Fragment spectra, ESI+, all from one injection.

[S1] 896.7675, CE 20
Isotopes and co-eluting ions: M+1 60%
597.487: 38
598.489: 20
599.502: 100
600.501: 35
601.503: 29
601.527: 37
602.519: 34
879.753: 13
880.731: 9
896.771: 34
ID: Composition C57H102NO6+; not identified further. Likely class: Glycerolipids. Retention 8.0 min.

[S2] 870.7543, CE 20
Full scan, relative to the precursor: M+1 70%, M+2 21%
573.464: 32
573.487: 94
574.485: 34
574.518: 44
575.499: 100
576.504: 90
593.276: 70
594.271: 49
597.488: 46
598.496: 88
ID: Composition C55H100NO6+; not identified further. Likely class: Glycerolipids. Retention 8.0 min.

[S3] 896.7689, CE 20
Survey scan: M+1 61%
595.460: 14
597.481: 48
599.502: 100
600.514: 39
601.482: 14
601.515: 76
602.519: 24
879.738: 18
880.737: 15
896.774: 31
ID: Composition C57H102NO6+; not identified further. Likely class: Glycerolipids. Retention 8.0 min.

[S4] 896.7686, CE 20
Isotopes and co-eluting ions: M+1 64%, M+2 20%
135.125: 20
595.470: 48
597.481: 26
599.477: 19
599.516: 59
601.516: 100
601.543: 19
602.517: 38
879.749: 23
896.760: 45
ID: Composition C57H102NO6+; not identified further. Likely class: Glycerolipids. Retention 8.0 min.

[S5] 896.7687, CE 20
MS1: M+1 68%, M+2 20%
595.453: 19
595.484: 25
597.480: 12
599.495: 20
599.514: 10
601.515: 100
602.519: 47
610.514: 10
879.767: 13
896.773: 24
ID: Composition C57H102NO6+; not identified further. Likely class: Glycerolipids. Retention 8.0 min.

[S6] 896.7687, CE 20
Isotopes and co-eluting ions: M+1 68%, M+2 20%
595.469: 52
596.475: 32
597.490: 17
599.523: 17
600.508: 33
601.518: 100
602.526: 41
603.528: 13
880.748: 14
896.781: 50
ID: Level 3: TG 54:6 | C57H98O6 | [M+NH4]+. Retention 8.0 min.

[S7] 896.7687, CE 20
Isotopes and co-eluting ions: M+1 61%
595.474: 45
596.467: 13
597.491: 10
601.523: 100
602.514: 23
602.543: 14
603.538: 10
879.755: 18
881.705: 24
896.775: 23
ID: Composition C57H102NO6+; not identified further. Likely class: Glycerolipids. Retention 8.1 min.

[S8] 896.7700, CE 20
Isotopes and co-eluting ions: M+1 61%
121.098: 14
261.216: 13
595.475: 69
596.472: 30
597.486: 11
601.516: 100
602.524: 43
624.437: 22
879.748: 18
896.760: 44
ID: Composition C57H102NO6+; not identified further. Likely class: Glycerolipids. Retention 8.1 min.

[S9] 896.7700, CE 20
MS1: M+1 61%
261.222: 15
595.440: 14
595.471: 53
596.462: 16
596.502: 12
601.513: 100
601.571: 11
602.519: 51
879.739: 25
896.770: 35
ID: Lipid: TG 54:6 (C57H98O6, [M+NH4]+). Retention 8.1 min.

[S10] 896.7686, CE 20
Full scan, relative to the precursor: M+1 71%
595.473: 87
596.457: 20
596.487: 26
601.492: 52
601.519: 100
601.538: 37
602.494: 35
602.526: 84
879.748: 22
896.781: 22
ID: Composition C57H102NO6+; not identified further. Likely class: Glycerolipids. Retention 8.1 min.

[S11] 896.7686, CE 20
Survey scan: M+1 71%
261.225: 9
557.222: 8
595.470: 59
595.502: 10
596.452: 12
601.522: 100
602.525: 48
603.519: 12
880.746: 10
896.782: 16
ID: triacylglycerol; TG 54:6; C57H98O6; [M+NH4]+. Retention 8.1 min.

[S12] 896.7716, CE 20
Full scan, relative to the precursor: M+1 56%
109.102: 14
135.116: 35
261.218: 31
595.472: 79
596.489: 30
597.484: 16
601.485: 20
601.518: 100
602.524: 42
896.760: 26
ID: Composition C57H102NO6+; not identified further. Likely class: Glycerolipids. Retention 8.1 min.

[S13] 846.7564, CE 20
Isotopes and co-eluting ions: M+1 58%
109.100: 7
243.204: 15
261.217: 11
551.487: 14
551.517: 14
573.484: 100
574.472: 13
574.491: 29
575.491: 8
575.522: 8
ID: Ion C53H100NO6+, likely [M+NH4]+ of C53H96O6; structure open. Likely class: Glycerolipids. Retention 8.1 min.

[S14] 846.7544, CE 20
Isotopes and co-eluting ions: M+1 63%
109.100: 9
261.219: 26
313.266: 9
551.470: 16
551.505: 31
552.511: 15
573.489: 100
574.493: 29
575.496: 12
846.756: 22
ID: Level 3: TG 50:3 | C53H96O6 | [M+NH4]+. Retention 8.1 min.

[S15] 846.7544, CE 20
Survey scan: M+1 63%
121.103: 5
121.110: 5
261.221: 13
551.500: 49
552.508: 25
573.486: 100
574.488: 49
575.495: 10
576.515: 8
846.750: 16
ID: Level 3: TG 50:3 | C53H96O6 | [M+NH4]+. Retention 8.1 min.

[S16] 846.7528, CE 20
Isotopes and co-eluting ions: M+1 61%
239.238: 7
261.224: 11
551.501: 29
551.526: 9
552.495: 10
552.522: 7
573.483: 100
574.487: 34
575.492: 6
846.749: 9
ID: Composition C53H100NO6+; not identified further. Likely class: Glycerolipids. Retention 8.1 min.

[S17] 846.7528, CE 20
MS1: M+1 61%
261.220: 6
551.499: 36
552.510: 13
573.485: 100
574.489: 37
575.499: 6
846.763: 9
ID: [M+NH4]+ of TG 50:3, C53H96O6 (rule-based lipid annotation). Retention 8.2 min.

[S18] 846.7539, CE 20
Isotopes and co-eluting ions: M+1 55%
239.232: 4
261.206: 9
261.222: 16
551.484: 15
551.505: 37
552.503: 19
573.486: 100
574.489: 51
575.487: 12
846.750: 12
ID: Lipid: TG 50:3 (C53H96O6, [M+NH4]+). Sum composition; the individual chains are not resolved. Retention 8.2 min.

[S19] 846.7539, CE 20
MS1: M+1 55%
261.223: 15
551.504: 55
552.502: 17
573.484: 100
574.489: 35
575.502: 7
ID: Lipid: TG 50:3 (C53H96O6, [M+NH4]+). Only the total of carbons and double bonds is known. Retention 8.2 min.

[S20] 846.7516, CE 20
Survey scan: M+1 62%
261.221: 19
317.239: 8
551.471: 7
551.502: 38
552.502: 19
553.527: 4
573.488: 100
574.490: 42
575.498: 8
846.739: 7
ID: triacylglycerol; TG 50:3; C53H96O6; [M+NH4]+. Retention 8.2 min.

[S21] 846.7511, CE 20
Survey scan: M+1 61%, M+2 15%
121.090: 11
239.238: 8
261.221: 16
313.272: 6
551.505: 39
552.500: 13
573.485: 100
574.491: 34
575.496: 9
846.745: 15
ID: triacylglycerol; TG 50:3; C53H96O6; [M+NH4]+. Sum composition; the individual chains are not resolved. Retention 8.2 min.

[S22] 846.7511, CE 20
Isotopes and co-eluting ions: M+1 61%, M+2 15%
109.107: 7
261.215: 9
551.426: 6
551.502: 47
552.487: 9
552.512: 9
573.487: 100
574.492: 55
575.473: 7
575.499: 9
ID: [M+NH4]+ of TG 50:3, C53H96O6 (rule-based lipid annotation). Retention 8.2 min.

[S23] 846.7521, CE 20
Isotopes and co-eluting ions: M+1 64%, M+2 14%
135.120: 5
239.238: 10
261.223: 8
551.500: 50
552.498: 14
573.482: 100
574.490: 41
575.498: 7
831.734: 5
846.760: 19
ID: [M+NH4]+ of TG 50:3, C53H96O6 (rule-based lipid annotation). Retention 8.2 min.

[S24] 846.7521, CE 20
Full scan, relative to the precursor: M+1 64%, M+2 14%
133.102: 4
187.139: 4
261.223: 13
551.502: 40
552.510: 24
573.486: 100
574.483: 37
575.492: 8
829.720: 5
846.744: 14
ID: Composition C53H100NO6+; not identified further. Likely class: Glycerolipids. Retention 8.2 min.

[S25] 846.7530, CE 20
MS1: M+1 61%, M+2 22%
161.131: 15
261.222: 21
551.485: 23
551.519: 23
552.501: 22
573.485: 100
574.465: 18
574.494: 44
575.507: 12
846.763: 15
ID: Composition C53H100NO6+; not identified further. Likely class: Glycerolipids. Retention 8.2 min.

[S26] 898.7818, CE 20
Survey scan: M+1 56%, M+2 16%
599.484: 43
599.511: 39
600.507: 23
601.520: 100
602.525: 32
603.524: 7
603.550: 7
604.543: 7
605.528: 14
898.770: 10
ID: Composition C57H104NO6+; not identified further. Likely class: Glycerolipids. Retention 8.2 min.

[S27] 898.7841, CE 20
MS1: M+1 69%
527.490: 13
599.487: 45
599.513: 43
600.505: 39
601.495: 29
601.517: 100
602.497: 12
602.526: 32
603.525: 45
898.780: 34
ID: Composition C57H104NO6+; not identified further. Likely class: Glycerolipids. Retention 8.3 min.

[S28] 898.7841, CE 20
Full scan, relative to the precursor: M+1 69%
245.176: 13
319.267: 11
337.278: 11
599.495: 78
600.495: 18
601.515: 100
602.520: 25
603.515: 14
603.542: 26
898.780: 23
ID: Composition C57H104NO6+; not identified further. Likely class: Glycerolipids. Retention 8.3 min.

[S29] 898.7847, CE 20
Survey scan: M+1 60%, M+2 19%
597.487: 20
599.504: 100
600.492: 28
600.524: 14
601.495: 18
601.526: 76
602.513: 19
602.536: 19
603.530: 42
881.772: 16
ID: Composition C57H104NO6+; not identified further. Likely class: Glycerolipids. Retention 8.3 min.

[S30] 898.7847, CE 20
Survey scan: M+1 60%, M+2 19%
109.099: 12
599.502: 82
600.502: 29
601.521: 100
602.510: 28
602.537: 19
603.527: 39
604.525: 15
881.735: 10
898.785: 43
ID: Composition C57H104NO6+; not identified further. Likely class: Glycerolipids. Retention 8.3 min.

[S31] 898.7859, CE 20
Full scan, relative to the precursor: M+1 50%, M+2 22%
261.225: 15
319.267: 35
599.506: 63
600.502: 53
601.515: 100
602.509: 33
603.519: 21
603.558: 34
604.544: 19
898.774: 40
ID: Composition C57H104NO6+; not identified further. Likely class: Glycerolipids. Retention 8.3 min.

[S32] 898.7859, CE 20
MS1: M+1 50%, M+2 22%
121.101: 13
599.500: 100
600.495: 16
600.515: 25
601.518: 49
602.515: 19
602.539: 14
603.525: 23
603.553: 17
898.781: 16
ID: Composition C57H104NO6+; not identified further. Likely class: Glycerolipids. Retention 8.3 min.

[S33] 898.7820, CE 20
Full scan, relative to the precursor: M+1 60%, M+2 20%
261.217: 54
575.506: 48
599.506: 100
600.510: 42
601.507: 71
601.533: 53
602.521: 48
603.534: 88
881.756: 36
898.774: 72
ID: The ion is best explained as C57H104NO6+. Retention 8.3 min.

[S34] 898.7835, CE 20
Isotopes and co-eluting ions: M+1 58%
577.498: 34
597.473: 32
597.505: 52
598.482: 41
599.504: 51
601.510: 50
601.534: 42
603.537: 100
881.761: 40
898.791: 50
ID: Composition C57H104NO6+; not identified further. Likely class: Glycerolipids. Retention 8.3 min.

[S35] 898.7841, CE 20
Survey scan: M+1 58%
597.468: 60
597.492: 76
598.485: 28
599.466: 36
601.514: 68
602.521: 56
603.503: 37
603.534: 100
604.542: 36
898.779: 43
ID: Composition C57H104NO6+; not identified further. Likely class: Glycerolipids. Retention 8.3 min.

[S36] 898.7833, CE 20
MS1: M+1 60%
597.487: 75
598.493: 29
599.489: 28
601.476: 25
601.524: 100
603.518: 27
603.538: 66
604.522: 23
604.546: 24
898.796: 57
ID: Composition C57H104NO6+; not identified further. Likely class: Glycerolipids. Retention 8.4 min.

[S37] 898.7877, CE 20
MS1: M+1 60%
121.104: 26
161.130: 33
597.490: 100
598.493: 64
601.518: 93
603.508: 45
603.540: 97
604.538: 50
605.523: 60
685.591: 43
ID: Composition C57H104NO6+; not identified further. Likely class: Glycerolipids. Retention 8.4 min.

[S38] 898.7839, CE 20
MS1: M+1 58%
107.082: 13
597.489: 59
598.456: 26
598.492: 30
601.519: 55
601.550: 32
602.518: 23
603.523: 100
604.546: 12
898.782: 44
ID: Composition C57H104NO6+; not identified further. Likely class: Glycerolipids. Retention 8.4 min.

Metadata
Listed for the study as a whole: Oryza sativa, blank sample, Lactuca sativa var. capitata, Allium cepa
MS platform: Waters Xevo G2 Q-Tof
Run details: tissue: leaf, stem; growth med: soil (promix and vermiculite); organism: Valerianella locusta
Study: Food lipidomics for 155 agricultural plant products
